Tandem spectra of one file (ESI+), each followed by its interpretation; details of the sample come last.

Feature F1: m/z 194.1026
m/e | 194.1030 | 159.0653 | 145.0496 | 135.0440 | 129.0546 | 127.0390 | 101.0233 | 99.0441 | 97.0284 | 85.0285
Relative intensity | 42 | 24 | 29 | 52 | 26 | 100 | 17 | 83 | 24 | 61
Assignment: Likely formula C7H12O5 ([M+NH4]+, ion C7H16NO5+). RT = 0.9 min.
Fragment ions: m/z 85.0285 C4H5O2+ | m/z 97.0284 C5H5O2+ | m/z 99.0441 C5H7O2+ | m/z 101.0233 C4H5O3+ | m/z 127.0390 C6H7O3+ | m/z 129.0546 C6H9O3+ | m/z 145.0496 C6H9O4+ | m/z 159.0653 C7H11O4+ | m/z 194.1030 precursor

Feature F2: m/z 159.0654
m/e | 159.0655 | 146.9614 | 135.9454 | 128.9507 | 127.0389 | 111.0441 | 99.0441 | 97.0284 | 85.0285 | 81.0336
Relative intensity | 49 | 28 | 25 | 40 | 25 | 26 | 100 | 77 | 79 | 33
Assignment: Ion formula C7H11O4+; adduct and structure open. RT = 0.9 min.
Fragment ions: m/z 81.0336 C5H5O+ | m/z 85.0285 C4H5O2+ | m/z 97.0284 C5H5O2+ | m/z 99.0441 C5H7O2+ | m/z 111.0441 C6H7O2+ | m/z 127.0389 C6H7O3+ | m/z 159.0655 precursor

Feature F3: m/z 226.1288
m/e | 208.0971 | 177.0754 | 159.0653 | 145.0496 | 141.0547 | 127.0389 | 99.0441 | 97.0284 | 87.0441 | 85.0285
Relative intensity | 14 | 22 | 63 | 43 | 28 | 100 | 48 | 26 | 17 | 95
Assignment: Ion formula C8H20NO6+; adduct and structure open. RT = 1.0 min.
Fragment ions: m/z 85.0285 C4H5O2+ | m/z 87.0441 C4H7O2+ | m/z 97.0284 C5H5O2+ | m/z 99.0441 C5H7O2+ | m/z 127.0389 C6H7O3+ | m/z 141.0547 C7H9O3+ | m/z 145.0496 C6H9O4+ | m/z 159.0653 C7H11O4+ | m/z 177.0754 C7H13O5+

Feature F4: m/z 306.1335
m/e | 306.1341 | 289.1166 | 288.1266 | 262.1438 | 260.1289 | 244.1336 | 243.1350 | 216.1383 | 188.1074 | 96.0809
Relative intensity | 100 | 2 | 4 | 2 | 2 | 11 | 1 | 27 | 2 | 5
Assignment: Ion formula probably C16H20NO5+. RT = 1.7 min.
Fragment ions: m/z 96.0809 C6H10N+ | m/z 188.1074 C12H14NO+ | m/z 216.1383 C14H18NO+ | m/z 244.1336 C15H18NO2+ | m/z 260.1289 C15H18NO3+ | m/z 262.1438 C15H20NO3+ | m/z 306.1341 precursor

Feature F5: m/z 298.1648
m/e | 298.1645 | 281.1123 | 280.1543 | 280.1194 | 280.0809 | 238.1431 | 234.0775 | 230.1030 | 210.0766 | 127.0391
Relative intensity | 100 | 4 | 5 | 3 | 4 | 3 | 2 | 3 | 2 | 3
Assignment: Ion formula C15H24NO5+; adduct and structure open. RT = 1.9 min.
Fragment ions: m/z 127.0391 C6H7O3+ | m/z 210.0766 C10H12NO4+ | m/z 230.1030 C10H16NO5+ | m/z 238.1431 C13H20NO3+ | m/z 280.1543 C15H22NO4+ | m/z 298.1645 precursor
Structure candidates for C15H23NO5 [M+H]+, most likely first: CC1CCC2C(C)C(=O)N(O)C3OC4(C)CCC1C23OO4 (20%) | not listed (80%)

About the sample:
Source given for the study: environmental samples
Mass spectrometer: Q Exactive
Study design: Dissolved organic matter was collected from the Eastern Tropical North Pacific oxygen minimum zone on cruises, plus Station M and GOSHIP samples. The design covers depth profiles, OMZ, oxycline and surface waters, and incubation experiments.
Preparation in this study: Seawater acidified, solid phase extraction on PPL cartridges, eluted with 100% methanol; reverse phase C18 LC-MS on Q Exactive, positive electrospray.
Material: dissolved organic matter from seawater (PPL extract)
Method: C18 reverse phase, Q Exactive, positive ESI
Extract: solid phase extraction (PPL), methanol
Project: Lab ETNP 2017 and 2018
